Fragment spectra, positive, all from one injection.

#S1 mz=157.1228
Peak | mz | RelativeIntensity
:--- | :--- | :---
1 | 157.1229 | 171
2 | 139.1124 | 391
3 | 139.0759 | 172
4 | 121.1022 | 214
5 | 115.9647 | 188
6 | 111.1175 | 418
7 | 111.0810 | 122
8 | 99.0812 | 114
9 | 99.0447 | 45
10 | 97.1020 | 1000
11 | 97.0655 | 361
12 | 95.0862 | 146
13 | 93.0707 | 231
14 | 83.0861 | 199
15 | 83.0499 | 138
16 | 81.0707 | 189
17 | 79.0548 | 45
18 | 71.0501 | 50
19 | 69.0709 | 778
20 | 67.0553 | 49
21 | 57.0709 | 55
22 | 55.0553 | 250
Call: Ion formula C9H17O2+; adduct and structure open. Confidence 1.00. It comes off at 18.6 min.
Assigned peaks: 55.0553: C4H7+; 57.0709: C4H9+; 67.0553: C5H7+ (C4H10O2 lost); 69.0709: C5H9+ (C4H8O2 lost); 71.0501: C4H7O+ (C5H10O lost); 79.0548: C6H7+ (C3H10O2 lost); 81.0707: C6H9+ (C3H8O2 lost); 83.0499: C5H7O+ (C4H10O lost); 83.0861: C6H11+ (C3H6O2 lost); 93.0707: C7H9+ (C2H8O2 lost); 95.0862: C7H11+ (C2H6O2 lost); 97.0655: C6H9O+ (C3H8O lost); 97.1020: C7H13+ (C2H4O2 lost); 99.0447: C5H7O2+ (C4H10 lost); 99.0812: C6H11O+ (C3H6O lost); 111.0810: C7H11O+ (C2H6O lost); 111.1175: C8H15+ (CH2O2 lost); 121.1022: C9H13+ (2 H2O lost); 139.1124: C9H15O+ (H2O lost); 157.1229: C9H17O2+ precursor

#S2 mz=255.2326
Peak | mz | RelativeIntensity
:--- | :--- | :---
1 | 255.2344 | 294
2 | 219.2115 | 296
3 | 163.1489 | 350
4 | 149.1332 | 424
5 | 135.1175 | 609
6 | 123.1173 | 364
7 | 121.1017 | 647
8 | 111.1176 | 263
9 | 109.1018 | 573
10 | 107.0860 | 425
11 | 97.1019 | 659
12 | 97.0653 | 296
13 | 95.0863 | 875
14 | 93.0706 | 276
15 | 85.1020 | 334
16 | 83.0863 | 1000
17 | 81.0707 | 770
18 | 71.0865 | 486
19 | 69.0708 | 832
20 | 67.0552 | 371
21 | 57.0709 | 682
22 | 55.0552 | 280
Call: Ion formula C16H31O2+; adduct and structure open. Confidence 1.00. It comes off at 18.6 min.
Assigned peaks: 55.0552: C4H7+; 57.0709: C4H9+; 67.0552: C5H7+; 69.0708: C5H9+; 71.0865: C5H11+; 81.0707: C6H9+; 83.0863: C6H11+; 85.1020: C6H13+; 93.0706: C7H9+; 95.0863: C7H11+; 97.0653: C6H9O+; 97.1019: C7H13+; 107.0860: C8H11+; 109.1018: C8H13+; 111.1176: C8H15+; 121.1017: C9H13+; 123.1173: C9H15+; 135.1175: C10H15+; 219.2115: C16H27+ (2 H2O lost); 255.2344: C16H31O2+ precursor

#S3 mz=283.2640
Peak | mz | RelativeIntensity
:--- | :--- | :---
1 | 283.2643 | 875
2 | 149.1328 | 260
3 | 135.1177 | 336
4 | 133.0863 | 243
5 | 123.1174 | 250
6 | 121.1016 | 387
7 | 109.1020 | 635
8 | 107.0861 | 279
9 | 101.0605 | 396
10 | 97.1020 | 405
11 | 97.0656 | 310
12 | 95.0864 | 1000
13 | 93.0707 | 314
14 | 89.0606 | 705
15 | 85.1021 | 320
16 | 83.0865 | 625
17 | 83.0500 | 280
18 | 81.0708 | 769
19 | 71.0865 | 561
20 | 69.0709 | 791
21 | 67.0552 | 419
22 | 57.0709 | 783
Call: Likely formula C18H34O2 ([M+H]+, ion C18H35O2+). Confidence 0.80. It comes off at 18.6 min.
Assigned peaks: 57.0709: C4H9+; 67.0552: C5H7+; 69.0709: C5H9+; 71.0865: C5H11+; 81.0708: C6H9+; 83.0500: C5H7O+; 83.0865: C6H11+; 85.1021: C6H13+; 93.0707: C7H9+; 95.0864: C7H11+; 97.0656: C6H9O+; 97.1020: C7H13+; 101.0605: C5H9O2+; 107.0861: C8H11+; 109.1020: C8H13+; 121.1016: C9H13+; 123.1174: C9H15+; 135.1177: C10H15+; 149.1328: C11H17+; 283.2643: C18H35O2+ precursor

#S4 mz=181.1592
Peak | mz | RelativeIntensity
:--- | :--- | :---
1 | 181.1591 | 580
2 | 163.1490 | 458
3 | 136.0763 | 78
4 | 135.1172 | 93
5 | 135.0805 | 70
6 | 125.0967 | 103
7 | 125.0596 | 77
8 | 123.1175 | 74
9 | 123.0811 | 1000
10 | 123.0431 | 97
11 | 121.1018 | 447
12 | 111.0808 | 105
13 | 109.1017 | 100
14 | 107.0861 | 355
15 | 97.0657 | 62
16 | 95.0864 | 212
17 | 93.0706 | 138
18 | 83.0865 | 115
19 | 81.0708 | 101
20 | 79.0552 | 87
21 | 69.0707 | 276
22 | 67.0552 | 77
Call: Ion formula C12H21O+; adduct and structure open. Confidence 1.00. It comes off at 18.6 min.
Assigned peaks: 67.0552: C5H7+; 69.0707: C5H9+; 79.0552: C6H7+; 81.0708: C6H9+; 83.0865: C6H11+ (C6H10O lost); 93.0706: C7H9+ (C5H12O lost); 95.0864: C7H11+ (C5H10O lost); 97.0657: C6H9O+ (C6H12 lost); 107.0861: C8H11+ (C4H10O lost); 109.1017: C8H13+ (C4H8O lost); 111.0808: C7H11O+ (C5H10 lost); 121.1018: C9H13+ (C3H8O lost); 123.0811: C8H11O+ (C4H10 lost); 123.1175: C9H15+ (C3H6O lost); 125.0967: C8H13O+ (C4H8 lost); 135.1172: C10H15+ (C2H6O lost); 163.1490: C12H19+ (H2O lost); 181.1591: C12H21O+ precursor

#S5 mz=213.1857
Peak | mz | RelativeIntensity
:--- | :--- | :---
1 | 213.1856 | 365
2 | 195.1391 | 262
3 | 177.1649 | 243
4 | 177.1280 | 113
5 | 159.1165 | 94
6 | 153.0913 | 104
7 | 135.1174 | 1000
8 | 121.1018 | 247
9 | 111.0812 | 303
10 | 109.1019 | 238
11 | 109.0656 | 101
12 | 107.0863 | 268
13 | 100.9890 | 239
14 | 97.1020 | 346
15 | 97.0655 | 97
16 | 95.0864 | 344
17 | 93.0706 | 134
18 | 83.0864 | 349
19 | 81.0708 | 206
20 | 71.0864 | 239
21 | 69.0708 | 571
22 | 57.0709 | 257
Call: Ion formula C13H25O2+; adduct and structure open. Confidence 1.00. It comes off at 18.6 min.
Assigned peaks: 57.0709: C4H9+; 69.0708: C5H9+; 71.0864: C5H11+; 81.0708: C6H9+; 83.0864: C6H11+; 93.0706: C7H9+; 95.0864: C7H11+; 97.0655: C6H9O+; 97.1020: C7H13+; 107.0863: C8H11+; 109.0656: C7H9O+; 109.1019: C8H13+; 111.0812: C7H11O+; 135.1174: C10H15+ (C3H10O2 lost); 177.1649: C13H21+ (2 H2O lost); 213.1856: C13H25O2+ precursor
Chance of each structure: 13-Hydroxytridecanoic acid, O=C(O)CCCCCCCCCCCCO as [M+H-H2O]+: 0.04; delta-Tridecalactone, CCCCCCCCC1CCCC(=O)O1 as [M+H]+: 0.04; 8-hydroxytridecanoic acid, CCCCCC(O)CCCCCCC(=O)O as [M+H-H2O]+: 0.03; something else: 0.89

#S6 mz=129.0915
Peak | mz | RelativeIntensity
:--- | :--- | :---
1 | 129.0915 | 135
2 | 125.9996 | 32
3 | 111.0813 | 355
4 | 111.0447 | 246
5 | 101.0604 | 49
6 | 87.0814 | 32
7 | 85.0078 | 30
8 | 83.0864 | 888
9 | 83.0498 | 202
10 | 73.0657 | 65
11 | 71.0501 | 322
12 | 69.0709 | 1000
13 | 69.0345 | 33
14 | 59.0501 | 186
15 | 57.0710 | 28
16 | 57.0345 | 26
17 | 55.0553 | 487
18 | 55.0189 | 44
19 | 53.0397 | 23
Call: Likely formula C7H12O2 ([M+H]+, ion C7H13O2+). Confidence 0.90. It comes off at 18.6 min.
Assigned peaks: 55.0189: C3H3O+ (C4H10O lost); 55.0553: C4H7+ (C3H6O2 lost); 59.0501: C3H7O+ (C4H6O lost); 69.0709: C5H9+ (C2H4O2 lost); 71.0501: C4H7O+ (C3H6O lost); 73.0657: C4H9O+ (C3H4O lost); 83.0498: C5H7O+ (C2H6O lost); 83.0864: C6H11+ (CH2O2 lost); 101.0604: C5H9O2+ (C2H4 lost); 111.0813: C7H11O+ (H2O lost); 129.0915: C7H13O2+ precursor

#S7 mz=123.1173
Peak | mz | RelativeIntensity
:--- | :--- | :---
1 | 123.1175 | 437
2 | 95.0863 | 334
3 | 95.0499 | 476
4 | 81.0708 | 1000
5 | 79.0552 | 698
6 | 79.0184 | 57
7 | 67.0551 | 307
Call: Ion formula C9H15+; adduct and structure open. Possibly formed in the source. Confidence 1.00. It comes off at 18.6 min.
Assigned peaks: 67.0551: C5H7+ (C4H8 lost); 79.0552: C6H7+ (C3H8 lost); 81.0708: C6H9+ (C3H6 lost); 95.0863: C7H11+ (C2H4 lost); 123.1175: C9H15+ precursor

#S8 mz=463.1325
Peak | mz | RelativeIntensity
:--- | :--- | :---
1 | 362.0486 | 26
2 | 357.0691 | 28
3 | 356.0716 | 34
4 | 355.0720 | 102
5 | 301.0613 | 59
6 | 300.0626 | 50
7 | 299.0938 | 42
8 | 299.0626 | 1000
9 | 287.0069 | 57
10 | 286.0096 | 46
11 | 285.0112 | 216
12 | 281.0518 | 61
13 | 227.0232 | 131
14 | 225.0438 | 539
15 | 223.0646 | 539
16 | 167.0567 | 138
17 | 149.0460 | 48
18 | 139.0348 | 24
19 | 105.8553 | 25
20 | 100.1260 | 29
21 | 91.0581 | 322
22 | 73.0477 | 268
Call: Best ion formula, uncertain: C23H22F3N2O3S+. Class: Organooxygen compounds. Confidence 0.90. It comes off at 18.7 min.
Assigned peaks: 91.0581: C4H11S+; 299.0626: C16H13NO3S+•

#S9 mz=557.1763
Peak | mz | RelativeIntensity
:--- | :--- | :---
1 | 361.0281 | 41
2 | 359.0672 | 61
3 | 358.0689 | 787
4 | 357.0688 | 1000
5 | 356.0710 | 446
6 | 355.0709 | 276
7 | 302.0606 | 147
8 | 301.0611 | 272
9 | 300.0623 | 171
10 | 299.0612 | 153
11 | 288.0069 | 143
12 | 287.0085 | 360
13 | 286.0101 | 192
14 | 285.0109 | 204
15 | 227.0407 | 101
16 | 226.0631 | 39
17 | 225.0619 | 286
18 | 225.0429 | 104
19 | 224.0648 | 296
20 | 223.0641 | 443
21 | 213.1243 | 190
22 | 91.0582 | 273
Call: No confident match or formula. It comes off at 18.7 min.

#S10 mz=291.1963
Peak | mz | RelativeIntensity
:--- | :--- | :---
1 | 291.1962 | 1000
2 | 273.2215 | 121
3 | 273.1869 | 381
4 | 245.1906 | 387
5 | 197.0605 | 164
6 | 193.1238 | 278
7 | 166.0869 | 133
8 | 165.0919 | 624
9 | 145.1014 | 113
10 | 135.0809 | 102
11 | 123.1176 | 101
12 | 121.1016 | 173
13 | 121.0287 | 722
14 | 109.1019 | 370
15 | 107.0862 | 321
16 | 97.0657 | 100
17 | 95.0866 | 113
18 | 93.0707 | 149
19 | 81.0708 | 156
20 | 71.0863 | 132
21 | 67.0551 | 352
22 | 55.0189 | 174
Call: Ion formula C18H27O3+; adduct and structure open. Confidence 0.99. It comes off at 18.7 min.
Assigned peaks: 55.0189: C3H3O+; 67.0551: C5H7+; 71.0863: C5H11+; 81.0708: C6H9+; 93.0707: C7H9+; 95.0866: C7H11+; 97.0657: C6H9O+; 107.0862: C8H11+; 109.1019: C8H13+; 121.0287: C7H5O2+; 121.1016: C9H13+; 123.1176: C9H15+; 135.0809: C9H11O+; 145.1014: C11H13+; 165.0919: C10H13O2+; 193.1238: C12H17O2+ (C6H10O lost); 245.1906: C17H25O+ (CH2O2 lost); 273.1869: C18H25O2+ (H2O lost); 291.1962: C18H27O3+ precursor

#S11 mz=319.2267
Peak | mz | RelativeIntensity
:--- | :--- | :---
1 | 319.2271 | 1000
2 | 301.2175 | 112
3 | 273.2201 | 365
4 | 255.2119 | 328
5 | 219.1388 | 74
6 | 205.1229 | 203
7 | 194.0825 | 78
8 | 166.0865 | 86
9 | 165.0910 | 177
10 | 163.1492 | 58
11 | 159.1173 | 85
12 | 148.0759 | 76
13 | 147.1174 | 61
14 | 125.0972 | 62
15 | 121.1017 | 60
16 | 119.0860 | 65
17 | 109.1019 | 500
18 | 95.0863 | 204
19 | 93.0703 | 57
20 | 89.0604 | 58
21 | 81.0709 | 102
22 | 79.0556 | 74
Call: Ion formula C20H31O3+; adduct and structure open. Confidence 1.00. It comes off at 18.7 min.
Assigned peaks: 79.0556: C6H7+; 81.0709: C6H9+; 93.0703: C7H9+; 95.0863: C7H11+; 109.1019: C8H13+; 119.0860: C9H11+; 121.1017: C9H13+; 125.0972: C8H13O+; 147.1174: C11H15+; 159.1173: C12H15+; 163.1492: C12H19+; 165.0910: C10H13O2+; 205.1229: C13H17O2+; 219.1388: C14H19O2+; 255.2119: C19H27+ (CH2O2 + H2O lost); 301.2175: C20H29O2+ (H2O lost); 319.2271: C20H31O3+ precursor
Chance of each structure: Isosteviol, CC12CCC3C(CCC4C(C)(C(=O)O)CCCC34C)(CC1=O)C2 as [M+H]+: 0.07; CC1(C(=O)O)CCCC2(C)C3CCC4CC3(CCC12)CC4(O)CO as [M+H-H2O]+: 0.06; Steviol, C=C1CC23CCC4C(C)(C(=O)O)CCCC4(C)C2CCC1(O)C3 as [M+H]+: 0.05; something else: 0.82

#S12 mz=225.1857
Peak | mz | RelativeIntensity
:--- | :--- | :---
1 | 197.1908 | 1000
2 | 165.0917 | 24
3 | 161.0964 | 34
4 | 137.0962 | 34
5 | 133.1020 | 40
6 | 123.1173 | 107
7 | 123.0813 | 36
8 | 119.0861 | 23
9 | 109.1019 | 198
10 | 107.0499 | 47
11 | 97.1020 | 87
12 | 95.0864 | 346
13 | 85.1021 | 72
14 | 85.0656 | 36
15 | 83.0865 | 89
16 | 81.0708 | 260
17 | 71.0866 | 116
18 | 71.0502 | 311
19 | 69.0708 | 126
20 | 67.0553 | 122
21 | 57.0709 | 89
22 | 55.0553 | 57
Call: Ion formula C14H25O2+; adduct and structure open. Confidence 1.00. It comes off at 18.7 min.
Assigned peaks: 55.0553: C4H7+; 57.0709: C4H9+; 67.0553: C5H7+; 69.0708: C5H9+; 71.0502: C4H7O+; 71.0866: C5H11+; 81.0708: C6H9+; 83.0865: C6H11+; 85.1021: C6H13+; 95.0864: C7H11+; 97.1020: C7H13+; 107.0499: C7H7O+; 109.1019: C8H13+; 123.1173: C9H15+; 197.1908: C13H25O+ (CO lost)

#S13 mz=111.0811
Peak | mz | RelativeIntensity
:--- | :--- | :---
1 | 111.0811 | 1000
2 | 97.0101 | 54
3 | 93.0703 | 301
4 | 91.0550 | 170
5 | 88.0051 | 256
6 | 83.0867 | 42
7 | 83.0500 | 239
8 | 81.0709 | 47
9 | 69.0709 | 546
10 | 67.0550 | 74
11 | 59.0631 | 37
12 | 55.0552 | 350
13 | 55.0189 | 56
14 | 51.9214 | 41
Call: Ion formula C7H11O+; adduct and structure open. Confidence 0.99. It comes off at 18.7 min.
Assigned peaks: 55.0189: C3H3O+ (C4H8 lost); 55.0552: C4H7+ (C3H4O lost); 67.0550: C5H7+ (C2H4O lost); 69.0709: C5H9+ (C2H2O lost); 81.0709: C6H9+ (CH2O lost); 83.0500: C5H7O+ (C2H4 lost); 83.0867: C6H11+ (CO lost); 93.0703: C7H9+ (H2O lost); 111.0811: C7H11O+ precursor

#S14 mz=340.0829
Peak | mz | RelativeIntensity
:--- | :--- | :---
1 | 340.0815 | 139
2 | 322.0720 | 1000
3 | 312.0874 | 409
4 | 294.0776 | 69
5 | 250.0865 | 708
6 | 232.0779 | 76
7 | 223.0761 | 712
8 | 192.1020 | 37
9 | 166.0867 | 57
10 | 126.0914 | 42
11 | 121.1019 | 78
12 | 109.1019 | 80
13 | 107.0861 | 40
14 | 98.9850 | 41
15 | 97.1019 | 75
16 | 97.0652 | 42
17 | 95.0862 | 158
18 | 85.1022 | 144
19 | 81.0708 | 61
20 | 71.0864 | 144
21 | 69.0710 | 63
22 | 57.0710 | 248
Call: Likely formula C18H13NO6 ([M+H]+, ion C18H14NO6+). Confidence 0.83. It comes off at 18.7 min.
Assigned peaks: 223.0761: C15H11O2+; 232.0779: C16H10NO+; 250.0865: C16H12NO2+ (C2H2O4 lost); 294.0776: C17H12NO4+ (CH2O2 lost); 312.0874: C17H14NO5+ (CO lost); 322.0720: C18H12NO5+ (H2O lost); 340.0815: C18H14NO6+ precursor
Chance of each structure for C18H13NO6 [M+H]+: O=C(O)c1ccc2c(c1)C(=O)N(C(Cc1ccccc1)C(=O)O)C2=O: 0.18; 3,4-bis(4-hydroxyphenyl)-1H-pyrrole-2,5-dicarboxylic acid, O=C(O)c1[nH]c(C(=O)O)c(-c2ccc(O)cc2)c1-c1ccc(O)cc1: 0.10; something else: 0.72

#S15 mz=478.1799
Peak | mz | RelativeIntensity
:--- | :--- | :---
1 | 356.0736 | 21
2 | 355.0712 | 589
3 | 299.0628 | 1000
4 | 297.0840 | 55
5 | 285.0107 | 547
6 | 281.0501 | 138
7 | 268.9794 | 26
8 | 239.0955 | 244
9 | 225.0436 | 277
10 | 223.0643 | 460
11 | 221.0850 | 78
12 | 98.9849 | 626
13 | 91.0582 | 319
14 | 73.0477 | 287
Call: Unknown. It comes off at 18.7 min.

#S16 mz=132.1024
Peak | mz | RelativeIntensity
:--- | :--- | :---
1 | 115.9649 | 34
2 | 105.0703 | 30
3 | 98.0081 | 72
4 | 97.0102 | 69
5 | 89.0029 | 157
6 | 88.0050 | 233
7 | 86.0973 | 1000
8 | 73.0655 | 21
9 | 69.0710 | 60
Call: Likely formula C6H13NO2 ([M+H]+, ion C6H14NO2+). Confidence 1.00. It comes off at 18.7 min.
Assigned peaks: 69.0710: C5H9+ (CH5NO2 lost); 86.0973: C5H12N+ (CH2O2 lost)
Chance of each structure for C6H13NO2 [M+H]+: Leucine, CC(C)CC(N)C(=O)O: 0.13; Isoleucine, CCC(C)C(N)C(=O)O: 0.06; Norleucine, CCCCC(N)C(=O)O: 0.04; something else: 0.77

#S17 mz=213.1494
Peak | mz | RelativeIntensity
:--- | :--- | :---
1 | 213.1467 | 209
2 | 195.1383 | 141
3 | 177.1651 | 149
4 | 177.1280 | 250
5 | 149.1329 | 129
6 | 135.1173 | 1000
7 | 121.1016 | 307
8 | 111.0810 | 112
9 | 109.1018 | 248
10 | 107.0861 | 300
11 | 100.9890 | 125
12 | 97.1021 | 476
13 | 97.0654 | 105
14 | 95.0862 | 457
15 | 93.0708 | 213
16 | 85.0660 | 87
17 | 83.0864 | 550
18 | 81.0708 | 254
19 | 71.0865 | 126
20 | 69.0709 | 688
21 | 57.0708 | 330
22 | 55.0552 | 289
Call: Ion formula C12H21O3+; adduct and structure open. Confidence 1.00. It comes off at 18.7 min.
Assigned peaks: 55.0552: C4H7+; 57.0708: C4H9+; 69.0709: C5H9+; 71.0865: C5H11+; 81.0708: C6H9+; 83.0864: C6H11+; 85.0660: C5H9O+; 93.0708: C7H9+; 95.0862: C7H11+; 97.0654: C6H9O+; 97.1021: C7H13+; 107.0861: C8H11+; 109.1018: C8H13+; 111.0810: C7H11O+; 121.1016: C9H13+ (C3H8O3 lost); 135.1173: C10H15+ (C2H6O3 lost); 149.1329: C11H17+ (CH2O2 + H2O lost); 177.1280: C12H17O+ (2 H2O lost); 195.1383: C12H19O2+ (H2O lost)

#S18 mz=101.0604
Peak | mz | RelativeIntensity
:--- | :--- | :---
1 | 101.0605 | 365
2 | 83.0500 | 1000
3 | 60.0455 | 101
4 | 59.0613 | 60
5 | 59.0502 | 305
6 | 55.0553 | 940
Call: Ion formula C5H9O2+; adduct and structure open. Confidence 1.00. It comes off at 18.7 min.
Assigned peaks: 55.0553: C4H7+ (CH2O2 lost); 59.0502: C3H7O+ (C2H2O lost); 83.0500: C5H7O+ (H2O lost); 101.0605: C5H9O2+ precursor

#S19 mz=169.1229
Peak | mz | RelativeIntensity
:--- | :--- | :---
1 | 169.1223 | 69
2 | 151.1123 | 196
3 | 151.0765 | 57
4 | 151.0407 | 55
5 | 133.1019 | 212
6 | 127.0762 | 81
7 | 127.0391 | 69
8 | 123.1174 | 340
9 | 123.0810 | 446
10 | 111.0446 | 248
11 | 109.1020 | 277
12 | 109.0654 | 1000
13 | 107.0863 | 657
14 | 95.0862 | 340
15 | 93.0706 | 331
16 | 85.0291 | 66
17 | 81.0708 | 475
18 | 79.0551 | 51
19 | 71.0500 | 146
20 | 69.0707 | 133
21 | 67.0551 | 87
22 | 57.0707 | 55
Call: Ion formula C10H17O2+; adduct and structure open. Confidence 1.00. It comes off at 18.7 min.
Assigned peaks: 57.0707: C4H9+; 67.0551: C5H7+; 69.0707: C5H9+; 71.0500: C4H7O+ (C6H10O lost); 79.0551: C6H7+ (C4H10O2 lost); 81.0708: C6H9+ (C4H8O2 lost); 85.0291: C4H5O2+ (C6H12 lost); 93.0706: C7H9+ (C3H8O2 lost); 95.0862: C7H11+ (C3H6O2 lost); 107.0863: C8H11+ (C2H6O2 lost); 109.0654: C7H9O+ (C3H8O lost); 109.1020: C8H13+ (C2H4O2 lost); 111.0446: C6H7O2+ (C4H10 lost); 123.0810: C8H11O+ (C2H6O lost); 123.1174: C9H15+ (CH2O2 lost); 127.0762: C7H11O2+ (C3H6 lost); 133.1019: C10H13+ (2 H2O lost); 151.1123: C10H15O+ (H2O lost); 169.1223: C10H17O2+ precursor

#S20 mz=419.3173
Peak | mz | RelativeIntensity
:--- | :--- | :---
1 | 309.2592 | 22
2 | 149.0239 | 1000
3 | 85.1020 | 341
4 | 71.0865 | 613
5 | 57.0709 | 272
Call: Formula C26H42O4 ([M+H]+), rings plus double bonds: 6. No structure assigned. It comes off at 18.7 min.
Assigned peaks: 57.0709: C4H9+; 71.0865: C5H11+; 85.1020: C6H13+; 149.0239: C8H5O3+

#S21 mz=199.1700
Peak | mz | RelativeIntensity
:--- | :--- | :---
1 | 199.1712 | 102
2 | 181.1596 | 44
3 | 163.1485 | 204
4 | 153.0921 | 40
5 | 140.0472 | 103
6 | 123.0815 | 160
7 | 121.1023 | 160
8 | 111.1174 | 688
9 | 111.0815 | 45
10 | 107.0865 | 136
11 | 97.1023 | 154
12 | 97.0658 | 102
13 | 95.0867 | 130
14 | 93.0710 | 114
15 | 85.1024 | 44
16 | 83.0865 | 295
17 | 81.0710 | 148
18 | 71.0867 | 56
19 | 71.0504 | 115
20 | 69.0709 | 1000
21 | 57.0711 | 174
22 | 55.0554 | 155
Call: Ion formula C12H23O2+; adduct and structure open. Confidence 1.00. It comes off at 18.7 min.
Assigned peaks: 55.0554: C4H7+; 57.0711: C4H9+; 69.0709: C5H9+; 71.0504: C4H7O+; 71.0867: C5H11+; 81.0710: C6H9+; 83.0865: C6H11+; 85.1024: C6H13+; 93.0710: C7H9+; 95.0867: C7H11+; 97.0658: C6H9O+; 97.1023: C7H13+; 107.0865: C8H11+ (C4H12O2 lost); 111.0815: C7H11O+ (C5H12O lost); 111.1174: C8H15+ (C4H8O2 lost); 121.1023: C9H13+ (C3H10O2 lost); 163.1485: C12H19+ (2 H2O lost); 181.1596: C12H21O+ (H2O lost); 199.1712: C12H23O2+ precursor

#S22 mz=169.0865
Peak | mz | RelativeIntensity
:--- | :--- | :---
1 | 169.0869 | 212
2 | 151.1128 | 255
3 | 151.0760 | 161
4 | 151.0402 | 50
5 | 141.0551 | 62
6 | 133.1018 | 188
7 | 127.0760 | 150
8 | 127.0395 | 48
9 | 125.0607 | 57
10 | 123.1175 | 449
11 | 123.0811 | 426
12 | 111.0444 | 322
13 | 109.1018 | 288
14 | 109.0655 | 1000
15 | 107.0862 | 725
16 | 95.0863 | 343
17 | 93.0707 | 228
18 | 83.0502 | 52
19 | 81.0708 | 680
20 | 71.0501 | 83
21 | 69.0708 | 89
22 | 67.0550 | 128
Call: Likely formula C9H12O3 ([M+H]+, ion C9H13O3+). Confidence 0.78. It comes off at 18.8 min.
Assigned peaks: 67.0550: C5H7+; 69.0708: C5H9+; 71.0501: C4H7O+ (C5H6O2 lost); 81.0708: C6H9+ (C3H4O3 lost); 83.0502: C5H7O+ (C4H6O2 lost); 93.0707: C7H9+ (C2H4O3 lost); 95.0863: C7H11+ (C2H2O3 lost); 107.0862: C8H11+ (CH2O3 lost); 109.0655: C7H9O+ (C2H4O2 lost); 111.0444: C6H7O2+ (C3H6O lost); 123.0811: C8H11O+ (CH2O2 lost); 125.0607: C7H9O2+ (C2H4O lost); 127.0395: C6H7O3+ (C3H6 lost); 127.0760: C7H11O2+ (C2H2O lost); 141.0551: C7H9O3+ (C2H4 lost); 151.0760: C9H11O2+ (H2O lost); 169.0869: C9H13O3+ precursor

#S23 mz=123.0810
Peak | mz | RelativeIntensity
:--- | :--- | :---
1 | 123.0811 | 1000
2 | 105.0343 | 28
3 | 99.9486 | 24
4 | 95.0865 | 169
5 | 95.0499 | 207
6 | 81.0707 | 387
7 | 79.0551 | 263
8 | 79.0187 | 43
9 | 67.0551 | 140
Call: Likely formula C8H10O ([M+H]+, ion C8H11O+). Confidence 0.99. It comes off at 18.8 min.
Assigned peaks: 67.0551: C5H7+ (C3H4O lost); 79.0187: C5H3O+ (C3H8 lost); 79.0551: C6H7+ (C2H4O lost); 81.0707: C6H9+ (C2H2O lost); 95.0499: C6H7O+ (C2H4 lost); 95.0865: C7H11+ (CO lost); 123.0811: C8H11O+ precursor
Chance of each structure for C8H10O [M+H]+: 4-Ethylphenol, CCc1ccc(O)cc1: 0.07; 1-Phenylethanol, CC(O)c1ccccc1: 0.07; 2-Ethylphenol, CCc1ccccc1O: 0.04; 2-Methylbenzyl alcohol, Cc1ccccc1CO: 0.03; something else: 0.79

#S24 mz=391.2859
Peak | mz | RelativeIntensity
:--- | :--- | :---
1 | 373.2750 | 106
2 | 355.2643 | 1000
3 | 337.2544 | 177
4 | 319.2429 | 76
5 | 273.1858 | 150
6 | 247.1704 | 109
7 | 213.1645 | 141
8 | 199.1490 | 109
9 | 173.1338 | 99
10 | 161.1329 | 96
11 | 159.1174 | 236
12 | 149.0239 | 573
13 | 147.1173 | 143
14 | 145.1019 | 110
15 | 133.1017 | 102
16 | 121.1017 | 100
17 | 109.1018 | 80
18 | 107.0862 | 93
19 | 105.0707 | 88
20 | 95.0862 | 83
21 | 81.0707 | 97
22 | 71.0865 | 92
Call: Likely formula C24H38O4 ([M+H]+, ion C24H39O4+). Confidence 0.78. It comes off at 18.8 min.
Assigned peaks: 71.0865: C5H11+; 81.0707: C6H9+; 95.0862: C7H11+; 105.0707: C8H9+; 107.0862: C8H11+; 109.1018: C8H13+; 121.1017: C9H13+; 133.1017: C10H13+; 145.1019: C11H13+; 147.1173: C11H15+; 149.0239: C8H5O3+; 159.1174: C12H15+; 161.1329: C12H17+; 173.1338: C13H17+; 199.1490: C15H19+; 213.1645: C16H21+; 247.1704: C16H23O2+; 273.1858: C18H25O2+; 319.2429: C24H31+ (H8O4 lost); 337.2544: C24H33O+ (3 H2O lost); 355.2643: C24H35O2+ (2 H2O lost); 373.2750: C24H37O3+ (H2O lost)
Chance of each structure for C24H38O4 [M+H]+: CC(CCC(=O)O)C1CCC2C3CC(=O)C4CC(O)CCC4(C)C3CCC12C: 0.09; 3beta,7beta-Dihydroxychol-5-en-24-oic Acid, CC(CCC(=O)O)C1CCC2C3C(O)C=C4CC(O)CCC4(C)C3CCC12C: 0.05; something else: 0.86

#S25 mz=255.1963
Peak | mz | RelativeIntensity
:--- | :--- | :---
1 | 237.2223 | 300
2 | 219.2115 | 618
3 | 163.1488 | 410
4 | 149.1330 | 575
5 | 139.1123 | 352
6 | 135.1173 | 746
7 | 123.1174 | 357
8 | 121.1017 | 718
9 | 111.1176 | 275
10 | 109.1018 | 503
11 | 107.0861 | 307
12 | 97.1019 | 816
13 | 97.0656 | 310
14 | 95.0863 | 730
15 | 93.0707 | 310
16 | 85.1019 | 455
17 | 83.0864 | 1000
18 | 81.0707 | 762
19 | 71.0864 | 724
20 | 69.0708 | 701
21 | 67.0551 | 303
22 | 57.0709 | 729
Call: Ion formula C15H27O3+; adduct and structure open. Confidence 1.00. It comes off at 18.8 min.
Assigned peaks: 57.0709: C4H9+; 67.0551: C5H7+; 69.0708: C5H9+; 71.0864: C5H11+; 81.0707: C6H9+; 83.0864: C6H11+; 85.1019: C6H13+; 93.0707: C7H9+; 95.0863: C7H11+; 97.0656: C6H9O+; 97.1019: C7H13+; 107.0861: C8H11+; 109.1018: C8H13+; 111.1176: C8H15+; 121.1017: C9H13+; 123.1174: C9H15+; 135.1173: C10H15+; 139.1123: C9H15O+; 149.1330: C11H17+; 163.1488: C12H19+ (C3H8O3 lost)

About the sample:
Organism: Mus musculus
Acquired on: Q-Exactive
Study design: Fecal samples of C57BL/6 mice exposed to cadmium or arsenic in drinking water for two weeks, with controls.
This injection: material: feces; strain: C57BL/6; time: 2 weeks exposure; method: nanoLC Q-Exactive positive DDA; medium: drinking water
Project: Fecal samples of mice exposed to heavy metals
Repository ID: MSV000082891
